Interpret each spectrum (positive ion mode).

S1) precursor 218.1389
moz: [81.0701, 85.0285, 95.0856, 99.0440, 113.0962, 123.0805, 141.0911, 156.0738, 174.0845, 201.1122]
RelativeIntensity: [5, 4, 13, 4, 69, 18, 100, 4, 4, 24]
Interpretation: Composition C10H20NO4+; not identified further. Retention time: 369 s.

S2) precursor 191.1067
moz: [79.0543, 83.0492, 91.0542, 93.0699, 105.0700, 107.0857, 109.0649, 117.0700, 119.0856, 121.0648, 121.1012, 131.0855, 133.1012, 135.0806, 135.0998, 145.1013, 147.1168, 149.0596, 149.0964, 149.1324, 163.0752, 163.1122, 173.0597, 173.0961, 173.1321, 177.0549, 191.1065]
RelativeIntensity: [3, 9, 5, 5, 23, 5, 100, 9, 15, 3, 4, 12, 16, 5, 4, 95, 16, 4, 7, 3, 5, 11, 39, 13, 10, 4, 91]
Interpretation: Composition C12H15O2+; not identified further. Retention time: 370 s.

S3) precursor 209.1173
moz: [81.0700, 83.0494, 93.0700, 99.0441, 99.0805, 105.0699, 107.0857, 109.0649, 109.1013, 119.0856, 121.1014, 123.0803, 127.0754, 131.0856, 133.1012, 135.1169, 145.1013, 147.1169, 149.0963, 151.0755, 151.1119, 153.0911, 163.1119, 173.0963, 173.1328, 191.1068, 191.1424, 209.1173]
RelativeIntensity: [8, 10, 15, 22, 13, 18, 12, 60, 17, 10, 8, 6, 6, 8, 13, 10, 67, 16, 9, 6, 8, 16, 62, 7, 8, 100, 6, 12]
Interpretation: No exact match. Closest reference: a known compound, CC(C(=O)O)=C1CCC2(C)CCC(=O)C(C)C2C1=O ([M+H]+ 265.1434), shifted by -56.0262 (-C3H4O). Ion C12H17O3+, neutral C12H16O3. The link is tentative. Retention time: 370 s.

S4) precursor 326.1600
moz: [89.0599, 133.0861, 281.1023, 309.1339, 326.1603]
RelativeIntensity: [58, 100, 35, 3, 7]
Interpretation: Composition C16H24NO6+; not identified further. Retention time: 372 s.

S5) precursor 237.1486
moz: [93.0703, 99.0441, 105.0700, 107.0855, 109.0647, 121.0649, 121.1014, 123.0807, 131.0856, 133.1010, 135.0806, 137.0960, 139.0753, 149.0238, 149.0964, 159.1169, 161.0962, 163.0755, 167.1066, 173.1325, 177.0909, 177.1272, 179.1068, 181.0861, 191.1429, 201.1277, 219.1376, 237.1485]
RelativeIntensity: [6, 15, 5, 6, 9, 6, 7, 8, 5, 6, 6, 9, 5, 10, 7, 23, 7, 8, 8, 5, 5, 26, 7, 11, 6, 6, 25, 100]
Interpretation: Likely formula C14H20O3 ([M+H]+, ion C14H21O3+). Retention time: 374 s.

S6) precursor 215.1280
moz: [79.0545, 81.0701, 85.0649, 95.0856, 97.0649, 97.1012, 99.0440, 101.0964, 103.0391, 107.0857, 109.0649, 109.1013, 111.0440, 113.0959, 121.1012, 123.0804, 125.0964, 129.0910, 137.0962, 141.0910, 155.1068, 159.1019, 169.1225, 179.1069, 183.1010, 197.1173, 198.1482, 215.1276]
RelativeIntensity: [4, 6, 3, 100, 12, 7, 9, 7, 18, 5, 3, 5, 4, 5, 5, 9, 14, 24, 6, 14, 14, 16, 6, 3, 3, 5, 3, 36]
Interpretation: Composition C11H19O4+; not identified further. Retention time: 377 s.

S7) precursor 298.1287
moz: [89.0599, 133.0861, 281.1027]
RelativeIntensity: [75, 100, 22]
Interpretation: Likely formula C14H16O6 ([M+NH4]+, ion C14H20NO6+). Retention time: 379 s.
Ranked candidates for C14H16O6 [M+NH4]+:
  O=C1OCCOCCOCCOC(=O)c2ccccc21 (in silico): 0.13
  O=C1OCCOCCOCCOC(=O)c2cccc1c2: 0.08
  O=C1OCCOCCOCCOC(=O)c2ccc1cc2: 0.04
  none of these: 0.75

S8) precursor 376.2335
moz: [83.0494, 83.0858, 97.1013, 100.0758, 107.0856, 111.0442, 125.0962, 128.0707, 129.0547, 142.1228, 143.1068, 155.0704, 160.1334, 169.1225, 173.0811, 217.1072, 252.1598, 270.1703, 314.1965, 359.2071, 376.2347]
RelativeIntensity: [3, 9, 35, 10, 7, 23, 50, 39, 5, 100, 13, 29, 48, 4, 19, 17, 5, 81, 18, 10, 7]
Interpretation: Composition C18H34NO7+; not identified further. Class: Fatty Acyls. Retention time: 379 s.

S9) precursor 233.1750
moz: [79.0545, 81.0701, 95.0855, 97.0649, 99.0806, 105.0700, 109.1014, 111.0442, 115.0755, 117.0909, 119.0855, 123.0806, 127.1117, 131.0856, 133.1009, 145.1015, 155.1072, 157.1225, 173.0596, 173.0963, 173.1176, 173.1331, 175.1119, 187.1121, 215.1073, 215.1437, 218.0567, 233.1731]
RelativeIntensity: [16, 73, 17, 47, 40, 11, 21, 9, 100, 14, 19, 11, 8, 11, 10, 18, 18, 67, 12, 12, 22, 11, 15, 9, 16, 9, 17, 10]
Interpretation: Composition C12H25O4+; not identified further. Retention time: 383 s.

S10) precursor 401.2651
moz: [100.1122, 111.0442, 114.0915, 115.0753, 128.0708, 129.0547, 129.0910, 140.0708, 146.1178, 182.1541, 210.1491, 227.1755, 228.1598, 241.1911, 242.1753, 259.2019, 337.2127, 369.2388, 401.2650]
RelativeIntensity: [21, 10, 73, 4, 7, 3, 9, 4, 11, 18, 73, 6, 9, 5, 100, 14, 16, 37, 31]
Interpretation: Likely formula C20H36N2O6 ([M+H]+, ion C20H37N2O6+). Class: Fatty Acyls. Retention time: 384 s.
Ranked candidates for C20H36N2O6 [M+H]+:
  COC(=O)CCCCC(=O)NCCCCCCNC(=O)CCCCC(=O)OC: 0.24
  O=C(O)CCCCCC(=O)NCCCCCCNC(=O)CCCCCC(=O)O: 0.03
  none of these: 0.73

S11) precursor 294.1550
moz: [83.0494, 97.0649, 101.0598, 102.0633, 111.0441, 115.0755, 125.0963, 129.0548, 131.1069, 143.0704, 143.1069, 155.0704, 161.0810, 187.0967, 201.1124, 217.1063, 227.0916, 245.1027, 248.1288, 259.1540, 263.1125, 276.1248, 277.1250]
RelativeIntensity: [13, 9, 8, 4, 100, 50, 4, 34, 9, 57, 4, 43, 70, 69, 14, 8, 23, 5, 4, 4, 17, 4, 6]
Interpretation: Likely formula C12H20O7 ([M+NH4]+, ion C12H24NO7+). Retention time: 384 s.

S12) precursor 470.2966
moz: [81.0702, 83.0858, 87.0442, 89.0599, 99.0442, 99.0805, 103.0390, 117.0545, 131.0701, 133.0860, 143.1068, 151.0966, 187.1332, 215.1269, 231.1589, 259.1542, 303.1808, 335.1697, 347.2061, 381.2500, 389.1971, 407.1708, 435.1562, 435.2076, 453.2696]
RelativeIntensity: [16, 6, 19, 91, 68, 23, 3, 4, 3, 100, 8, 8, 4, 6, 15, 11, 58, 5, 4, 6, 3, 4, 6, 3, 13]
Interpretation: Likely formula C21H40O10 ([M+NH4]+, ion C21H44NO10+). Retention time: 385 s.

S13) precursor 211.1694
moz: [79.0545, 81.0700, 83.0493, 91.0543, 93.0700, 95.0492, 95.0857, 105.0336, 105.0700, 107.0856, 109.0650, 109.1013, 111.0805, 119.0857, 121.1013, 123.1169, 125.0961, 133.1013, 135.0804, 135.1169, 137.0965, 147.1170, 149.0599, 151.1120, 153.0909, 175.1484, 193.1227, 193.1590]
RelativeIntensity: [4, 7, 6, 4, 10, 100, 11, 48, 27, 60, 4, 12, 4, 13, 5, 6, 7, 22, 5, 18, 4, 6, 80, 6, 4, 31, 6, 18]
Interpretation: Likely formula C13H22O2 ([M+H]+, ion C13H23O2+). Retention time: 385 s.

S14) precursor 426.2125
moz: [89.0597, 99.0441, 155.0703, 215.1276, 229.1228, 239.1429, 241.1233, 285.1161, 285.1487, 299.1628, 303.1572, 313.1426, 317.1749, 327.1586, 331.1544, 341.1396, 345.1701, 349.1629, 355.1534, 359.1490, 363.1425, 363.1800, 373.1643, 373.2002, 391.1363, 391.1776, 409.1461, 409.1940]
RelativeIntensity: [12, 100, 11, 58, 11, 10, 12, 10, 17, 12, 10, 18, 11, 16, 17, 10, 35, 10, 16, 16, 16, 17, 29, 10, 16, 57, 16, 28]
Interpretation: Likely formula C21H28O8 ([M+NH4]+, ion C21H32NO8+). Retention time: 386 s.

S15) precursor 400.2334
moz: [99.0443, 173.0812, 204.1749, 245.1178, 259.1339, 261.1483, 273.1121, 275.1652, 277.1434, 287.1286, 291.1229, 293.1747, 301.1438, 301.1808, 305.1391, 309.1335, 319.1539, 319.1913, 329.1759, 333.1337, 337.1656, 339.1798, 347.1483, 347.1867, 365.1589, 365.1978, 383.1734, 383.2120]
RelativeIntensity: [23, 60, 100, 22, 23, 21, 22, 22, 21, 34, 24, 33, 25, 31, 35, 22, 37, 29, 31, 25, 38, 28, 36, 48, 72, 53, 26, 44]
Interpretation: Composition C20H34NO7+; not identified further. Retention time: 386 s.

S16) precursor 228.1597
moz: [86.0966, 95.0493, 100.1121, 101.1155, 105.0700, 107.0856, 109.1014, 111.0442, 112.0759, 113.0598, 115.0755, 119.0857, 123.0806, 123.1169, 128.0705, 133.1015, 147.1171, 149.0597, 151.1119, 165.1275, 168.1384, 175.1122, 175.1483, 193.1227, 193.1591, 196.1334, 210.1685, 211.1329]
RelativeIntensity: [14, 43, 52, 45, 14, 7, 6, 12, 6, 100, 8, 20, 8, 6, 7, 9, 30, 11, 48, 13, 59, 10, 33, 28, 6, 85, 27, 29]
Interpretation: Composition C12H22NO3+; not identified further. Retention time: 388 s.

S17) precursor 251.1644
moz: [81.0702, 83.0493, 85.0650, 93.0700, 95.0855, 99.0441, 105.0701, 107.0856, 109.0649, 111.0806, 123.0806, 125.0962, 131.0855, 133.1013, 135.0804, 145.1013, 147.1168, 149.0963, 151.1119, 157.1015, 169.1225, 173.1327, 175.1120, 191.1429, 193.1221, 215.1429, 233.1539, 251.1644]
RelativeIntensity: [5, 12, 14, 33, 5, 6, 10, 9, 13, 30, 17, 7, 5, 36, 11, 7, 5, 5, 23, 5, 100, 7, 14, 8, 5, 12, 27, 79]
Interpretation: Composition C15H23O3+; not identified further. Retention time: 391 s.

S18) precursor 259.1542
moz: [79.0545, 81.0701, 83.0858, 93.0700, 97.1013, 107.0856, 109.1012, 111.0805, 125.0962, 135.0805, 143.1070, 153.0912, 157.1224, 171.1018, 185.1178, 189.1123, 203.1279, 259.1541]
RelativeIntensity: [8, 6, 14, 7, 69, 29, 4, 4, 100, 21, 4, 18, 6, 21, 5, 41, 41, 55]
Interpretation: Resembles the [M+H]+ spectrum of Diethyl 2-methyl-3-oxosuccinate (CCOC(=O)C(=O)C(C)C(=O)OCC, m/z 203.0914); the precursor differs by +C4H8. Formula C13H22O5, [M+H]+. The scaffold is a hypothesis. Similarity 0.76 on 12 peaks. Retention time: 392 s.

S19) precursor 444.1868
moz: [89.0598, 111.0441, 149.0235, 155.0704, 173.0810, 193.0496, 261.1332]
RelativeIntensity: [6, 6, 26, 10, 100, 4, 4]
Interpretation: Likely formula C20H26O10 ([M+NH4]+, ion C20H30NO10+). Class: Carboxylic acids and derivatives. Retention time: 393 s.
Ranked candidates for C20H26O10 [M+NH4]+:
  O=C(O)CCCCC(=O)OCCOCCOCCOC(=O)c1ccccc1C(=O)O (in silico): 0.14
  none of these: 0.86

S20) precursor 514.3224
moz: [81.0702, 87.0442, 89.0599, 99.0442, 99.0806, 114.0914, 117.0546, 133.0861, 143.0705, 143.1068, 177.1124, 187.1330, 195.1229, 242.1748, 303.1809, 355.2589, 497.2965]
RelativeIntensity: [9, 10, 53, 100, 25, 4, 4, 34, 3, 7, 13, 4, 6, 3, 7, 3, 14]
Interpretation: Likely formula C23H44O11 ([M+NH4]+, ion C23H48NO11+). Retention time: 394 s.

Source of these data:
Source given for the study: environmental samples
Acquired on: Q Exactive
This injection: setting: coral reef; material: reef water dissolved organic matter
Title: Moorea2021 Diel PearlJam Recharge
Tags: Coral reefs, DOM
Accession: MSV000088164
